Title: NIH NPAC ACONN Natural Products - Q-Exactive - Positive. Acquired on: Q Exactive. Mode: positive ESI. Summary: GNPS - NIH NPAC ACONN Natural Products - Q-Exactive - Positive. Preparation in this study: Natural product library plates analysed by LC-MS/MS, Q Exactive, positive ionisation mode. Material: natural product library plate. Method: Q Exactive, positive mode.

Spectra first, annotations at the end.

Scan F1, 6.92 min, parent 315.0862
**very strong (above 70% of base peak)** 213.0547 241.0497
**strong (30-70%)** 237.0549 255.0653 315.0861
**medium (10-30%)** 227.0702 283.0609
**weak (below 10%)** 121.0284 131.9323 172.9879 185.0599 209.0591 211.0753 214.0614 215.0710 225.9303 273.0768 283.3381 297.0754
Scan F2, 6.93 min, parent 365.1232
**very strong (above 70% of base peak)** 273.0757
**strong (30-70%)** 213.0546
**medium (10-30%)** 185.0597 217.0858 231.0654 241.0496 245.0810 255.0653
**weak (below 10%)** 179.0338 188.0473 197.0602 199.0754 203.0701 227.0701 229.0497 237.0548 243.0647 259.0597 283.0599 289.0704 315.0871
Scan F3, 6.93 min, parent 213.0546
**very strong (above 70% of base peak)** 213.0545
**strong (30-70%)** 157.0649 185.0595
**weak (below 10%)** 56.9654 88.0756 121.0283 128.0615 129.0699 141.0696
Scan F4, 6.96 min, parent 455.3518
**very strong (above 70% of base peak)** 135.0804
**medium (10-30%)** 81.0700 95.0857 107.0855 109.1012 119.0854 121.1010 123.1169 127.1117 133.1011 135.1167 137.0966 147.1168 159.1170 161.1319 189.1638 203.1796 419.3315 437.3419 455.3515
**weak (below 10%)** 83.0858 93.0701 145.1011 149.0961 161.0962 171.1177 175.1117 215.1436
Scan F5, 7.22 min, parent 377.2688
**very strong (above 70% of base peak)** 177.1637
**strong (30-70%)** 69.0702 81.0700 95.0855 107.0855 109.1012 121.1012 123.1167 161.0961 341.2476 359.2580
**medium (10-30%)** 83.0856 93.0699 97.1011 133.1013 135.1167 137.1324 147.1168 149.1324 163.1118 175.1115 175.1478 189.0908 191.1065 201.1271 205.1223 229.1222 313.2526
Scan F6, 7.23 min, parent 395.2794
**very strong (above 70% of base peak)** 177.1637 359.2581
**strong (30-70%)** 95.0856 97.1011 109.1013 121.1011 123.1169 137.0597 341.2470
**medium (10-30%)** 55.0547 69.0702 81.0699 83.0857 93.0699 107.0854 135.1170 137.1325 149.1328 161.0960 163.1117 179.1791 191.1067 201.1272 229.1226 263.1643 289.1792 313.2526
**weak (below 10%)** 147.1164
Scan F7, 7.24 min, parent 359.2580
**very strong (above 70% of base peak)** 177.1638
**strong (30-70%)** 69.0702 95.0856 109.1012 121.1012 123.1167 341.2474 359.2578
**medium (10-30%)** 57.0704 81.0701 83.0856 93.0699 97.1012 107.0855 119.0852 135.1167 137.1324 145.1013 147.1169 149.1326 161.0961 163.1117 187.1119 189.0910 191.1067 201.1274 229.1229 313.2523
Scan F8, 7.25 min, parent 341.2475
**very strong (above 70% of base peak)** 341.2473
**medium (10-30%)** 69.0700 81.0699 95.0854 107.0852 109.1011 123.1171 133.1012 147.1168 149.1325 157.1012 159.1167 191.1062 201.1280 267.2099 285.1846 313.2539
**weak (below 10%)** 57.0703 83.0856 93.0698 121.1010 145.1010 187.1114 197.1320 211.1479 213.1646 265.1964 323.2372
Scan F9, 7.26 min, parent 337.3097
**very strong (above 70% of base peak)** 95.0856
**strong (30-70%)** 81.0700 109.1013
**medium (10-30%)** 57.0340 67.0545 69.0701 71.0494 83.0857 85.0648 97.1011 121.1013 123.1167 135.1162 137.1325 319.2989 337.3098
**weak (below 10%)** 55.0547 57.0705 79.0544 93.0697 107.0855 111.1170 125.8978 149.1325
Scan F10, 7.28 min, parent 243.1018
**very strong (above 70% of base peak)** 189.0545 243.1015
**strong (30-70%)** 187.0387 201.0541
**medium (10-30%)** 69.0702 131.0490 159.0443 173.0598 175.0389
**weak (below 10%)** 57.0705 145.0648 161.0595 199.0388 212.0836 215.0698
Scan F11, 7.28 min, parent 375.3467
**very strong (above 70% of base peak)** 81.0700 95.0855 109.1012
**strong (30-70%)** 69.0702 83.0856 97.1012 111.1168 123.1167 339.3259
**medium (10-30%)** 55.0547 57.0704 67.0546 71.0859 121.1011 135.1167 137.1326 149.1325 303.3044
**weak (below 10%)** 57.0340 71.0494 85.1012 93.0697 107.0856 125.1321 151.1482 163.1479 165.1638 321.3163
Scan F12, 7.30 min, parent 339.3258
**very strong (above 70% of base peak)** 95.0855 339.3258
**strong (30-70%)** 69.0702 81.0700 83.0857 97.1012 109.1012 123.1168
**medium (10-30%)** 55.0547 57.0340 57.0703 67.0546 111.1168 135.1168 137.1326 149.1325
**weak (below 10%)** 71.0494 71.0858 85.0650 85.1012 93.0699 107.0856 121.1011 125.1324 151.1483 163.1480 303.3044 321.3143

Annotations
F1 (315.0862): Composition C17H15O6+; not identified further.
Peak formulas, by exact mass: 121.0284: C7H5O2+; 185.0599: C12H9O2+; 211.0753: C14H11O2+; 213.0547: C13H9O3+; 215.0710: C13H11O3+; 227.0702: C14H11O3+ (C3H4O3 lost); 237.0549: C15H9O3+ (C2H6O3 lost); 241.0497: C14H9O4+ (C3H6O2 lost); 255.0653: C15H11O4+ (C2H4O2 lost); 283.0609: C16H11O5+ (CH4O lost); 297.0754: C17H13O5+ (H2O lost); 315.0861: C17H15O6+ (precursor)
F2 (365.1232): Putatively methyl 2-(9,10a-dihydroxy-4a-methoxy-1-methyl-5,10-dioxo-3,4-dihydro-1H-benzo[g]isochromen-3-yl)acetate (C18H20O8, [M+H]+): COC(=O)CC1CC2(OC)C(=O)c3cccc(O)c3C(=O)C2(O)C(C)O1.
Peak formulas, by exact mass: 179.0338: C9H7O4+; 185.0597: C12H9O2+; 197.0602: C13H9O2+; 199.0754: C13H11O2+; 203.0701: C12H11O3+; 213.0546: C13H9O3+; 217.0858: C13H13O3+; 227.0701: C14H11O3+; 229.0497: C13H9O4+; 231.0654: C13H11O4+; 237.0548: C15H9O3+; 243.0647: C14H11O4+; 245.0810: C14H13O4+; 255.0653: C15H11O4+; 259.0597: C14H11O5+; 273.0757: C15H13O5+ (C3H8O3 lost); 283.0599: C16H11O5+ (C2H10O3 lost); 289.0704: C15H13O6+ (C3H8O2 lost); 315.0871: C17H15O6+ (CH6O2 lost)
F3 (213.0546): Composition C13H9O3+; not identified further. Possibly an in-source product of F1.
Peak formulas, by exact mass: 121.0283: C7H5O2+ (C6H4O lost); 129.0699: C10H9+ (C3O3 lost); 141.0696: C11H9+ (C2O3 lost); 157.0649: C11H9O+ (C2O2 lost); 185.0595: C12H9O2+ (CO lost); 213.0545: C13H9O3+ (precursor)
F4 (455.3518): Composition C30H47O3+; not identified further.
Peak formulas, by exact mass: 81.0700: C6H9+; 83.0858: C6H11+; 93.0701: C7H9+; 95.0857: C7H11+; 107.0855: C8H11+; 109.1012: C8H13+; 119.0854: C9H11+; 121.1010: C9H13+; 123.1169: C9H15+; 127.1117: C8H15O+; 133.1011: C10H13+; 135.0804: C9H11O+; 135.1167: C10H15+; 137.0966: C9H13O+; 145.1011: C11H13+; 147.1168: C11H15+; 149.0961: C10H13O+; 159.1170: C12H15+; 161.0962: C11H13O+; 161.1319: C12H17+; 171.1177: C13H15+; 175.1117: C12H15O+; 189.1638: C14H21+; 203.1796: C15H23+; 215.1436: C15H19O+; 419.3315: C30H43O+ (2 H2O lost); 437.3419: C30H45O2+ (H2O lost); 455.3515: C30H47O3+ (precursor)
F5 (377.2688): Composition C23H37O4+; not identified further.
Peak formulas, by exact mass: 69.0702: C5H9+; 81.0700: C6H9+; 83.0856: C6H11+; 93.0699: C7H9+; 95.0855: C7H11+; 97.1011: C7H13+; 107.0855: C8H11+; 109.1012: C8H13+; 121.1012: C9H13+; 123.1167: C9H15+; 133.1013: C10H13+; 135.1167: C10H15+; 137.1324: C10H17+; 147.1168: C11H15+; 149.1324: C11H17+; 161.0961: C11H13O+; 163.1118: C11H15O+; 175.1115: C12H15O+; 175.1478: C13H19+; 177.1637: C13H21+; 189.0908: C12H13O2+; 191.1065: C12H15O2+; 201.1271: C14H17O+; 205.1223: C13H17O2+; 313.2526: C22H33O+ (CH2O2 + H2O lost); 341.2476: C23H33O2+ (2 H2O lost); 359.2580: C23H35O3+ (H2O lost)
F6 (395.2794): Composition C23H39O5+; not identified further. Class: Prenol lipids.
Peak formulas, by exact mass: 55.0547: C4H7+; 69.0702: C5H9+; 81.0699: C6H9+; 83.0857: C6H11+; 93.0699: C7H9+; 95.0856: C7H11+; 97.1011: C7H13+; 107.0854: C8H11+; 109.1013: C8H13+; 121.1011: C9H13+; 123.1169: C9H15+; 135.1170: C10H15+; 137.0597: C8H9O2+; 137.1325: C10H17+; 147.1164: C11H15+; 149.1328: C11H17+; 161.0960: C11H13O+; 163.1117: C11H15O+; 177.1637: C13H21+; 179.1791: C13H23+; 191.1067: C12H15O2+; 201.1272: C14H17O+; 263.1643: C16H23O3+; 313.2526: C22H33O+ (CH6O4 lost); 341.2470: C23H33O2+ (3 H2O lost); 359.2581: C23H35O3+ (2 H2O lost)
F7 (359.2580): Composition C23H35O3+; not identified further. Estimated probability 0.99. Possibly an in-source product of F5.
Peak formulas, by exact mass: 57.0704: C4H9+; 69.0702: C5H9+; 81.0701: C6H9+; 83.0856: C6H11+; 93.0699: C7H9+; 95.0856: C7H11+; 97.1012: C7H13+; 107.0855: C8H11+; 109.1012: C8H13+; 119.0852: C9H11+; 121.1012: C9H13+; 123.1167: C9H15+; 135.1167: C10H15+; 137.1324: C10H17+; 145.1013: C11H13+; 147.1169: C11H15+; 149.1326: C11H17+; 161.0961: C11H13O+; 163.1117: C11H15O+; 177.1638: C13H21+; 187.1119: C13H15O+; 189.0910: C12H13O2+; 191.1067: C12H15O2+; 201.1274: C14H17O+; 229.1229: C15H17O2+; 313.2523: C22H33O+ (CH2O2 lost); 341.2474: C23H33O2+ (H2O lost); 359.2578: C23H35O3+ (precursor)
F8 (341.2475): Composition C23H33O2+; not identified further. Estimated probability 0.98. Co-elutes with F5, which gives this ion as a fragment: possibly formed in the source.
Peak formulas, by exact mass: 57.0703: C4H9+; 69.0700: C5H9+; 81.0699: C6H9+; 83.0856: C6H11+; 93.0698: C7H9+; 95.0854: C7H11+; 107.0852: C8H11+; 109.1011: C8H13+; 121.1010: C9H13+; 123.1171: C9H15+; 133.1012: C10H13+; 145.1010: C11H13+; 147.1168: C11H15+; 149.1325: C11H17+; 157.1012: C12H13+; 159.1167: C12H15+; 187.1114: C13H15O+; 191.1062: C12H15O2+; 197.1320: C15H17+; 201.1280: C14H17O+; 211.1479: C16H19+; 213.1646: C16H21+; 267.2099: C20H27+ (C3H6O2 lost); 285.1846: C19H25O2+ (C4H8 lost); 323.2372: C23H31O+ (H2O lost); 341.2473: C23H33O2+ (precursor)
F9 (337.3097): Composition C22H41O2+; not identified further. Estimated probability 1.00.
Peak formulas, by exact mass: 55.0547: C4H7+; 57.0340: C3H5O+; 57.0705: C4H9+; 67.0545: C5H7+; 69.0701: C5H9+; 71.0494: C4H7O+; 79.0544: C6H7+; 81.0700: C6H9+; 83.0857: C6H11+; 85.0648: C5H9O+; 93.0697: C7H9+; 95.0856: C7H11+; 97.1011: C7H13+; 107.0855: C8H11+; 109.1013: C8H13+; 111.1170: C8H15+; 121.1013: C9H13+; 123.1167: C9H15+; 135.1162: C10H15+; 137.1325: C10H17+; 149.1325: C11H17+; 319.2989: C22H39O+ (H2O lost); 337.3098: C22H41O2+ (precursor)
F10 (243.1018): Composition C15H15O3+; not identified further. Class: Coumarins and derivatives.
Peak formulas, by exact mass: 57.0705: C4H9+; 69.0702: C5H9+; 131.0490: C9H7O+; 145.0648: C10H9O+ (C5H6O2 lost); 159.0443: C10H7O2+ (C5H8O lost); 173.0598: C11H9O2+ (C4H6O lost); 175.0389: C10H7O3+ (C5H8 lost); 187.0387: C11H7O3+ (C4H8 lost); 189.0545: C11H9O3+ (C4H6 lost); 199.0388: C12H7O3+ (C3H8 lost); 201.0541: C12H9O3+ (C3H6 lost); 215.0698: C13H11O3+ (C2H4 lost); 243.1015: C15H15O3+ (precursor)
F11 (375.3467): C22H47O4+; most likely C22H46O4 as [M+H]+. No structure assigned.
Peak formulas, by exact mass: 55.0547: C4H7+; 57.0340: C3H5O+; 57.0704: C4H9+; 67.0546: C5H7+; 69.0702: C5H9+; 71.0859: C5H11+; 81.0700: C6H9+; 83.0856: C6H11+; 85.1012: C6H13+; 93.0697: C7H9+; 95.0855: C7H11+; 97.1012: C7H13+; 107.0856: C8H11+; 109.1012: C8H13+; 111.1168: C8H15+; 121.1011: C9H13+; 123.1167: C9H15+; 125.1321: C9H17+; 135.1167: C10H15+; 137.1326: C10H17+; 149.1325: C11H17+; 151.1482: C11H19+; 163.1479: C12H19+; 303.3044: C22H39+ (H8O4 lost); 339.3259: C22H43O2+ (2 H2O lost)
F12 (339.3258): Composition C22H43O2+; not identified further. Possibly an in-source product of F11.
Peak formulas, by exact mass: 55.0547: C4H7+; 57.0340: C3H5O+; 57.0703: C4H9+; 67.0546: C5H7+; 69.0702: C5H9+; 71.0494: C4H7O+; 71.0858: C5H11+; 81.0700: C6H9+; 83.0857: C6H11+; 85.0650: C5H9O+; 85.1012: C6H13+; 93.0699: C7H9+; 95.0855: C7H11+; 97.1012: C7H13+; 107.0856: C8H11+; 109.1012: C8H13+; 111.1168: C8H15+; 121.1011: C9H13+; 123.1168: C9H15+; 125.1324: C9H17+; 135.1168: C10H15+; 137.1326: C10H17+; 149.1325: C11H17+; 151.1483: C11H19+; 163.1480: C12H19+; 303.3044: C22H39+ (2 H2O lost); 321.3143: C22H41O+ (H2O lost); 339.3258: C22H43O2+ (precursor)
